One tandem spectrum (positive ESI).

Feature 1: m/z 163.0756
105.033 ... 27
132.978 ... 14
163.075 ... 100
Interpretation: The ion is C10H11O2+. May be an in-source fragment. Confidence 0.96. tR 244 s.
Peak assignments: m/z 105.033 C7H5O+ loss of C3H6O | m/z 163.075 C10H11O2+ precursor

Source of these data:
Source: Homo sapiens
MS platform: maXis
Preparation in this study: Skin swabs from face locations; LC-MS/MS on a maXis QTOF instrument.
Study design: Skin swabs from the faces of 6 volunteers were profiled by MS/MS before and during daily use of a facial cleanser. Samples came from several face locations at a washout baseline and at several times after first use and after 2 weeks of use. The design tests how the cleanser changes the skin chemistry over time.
Treatment: Colgate facial cleanser
Time: day 14, 88 hours after use
Material: facial skin swab
Title: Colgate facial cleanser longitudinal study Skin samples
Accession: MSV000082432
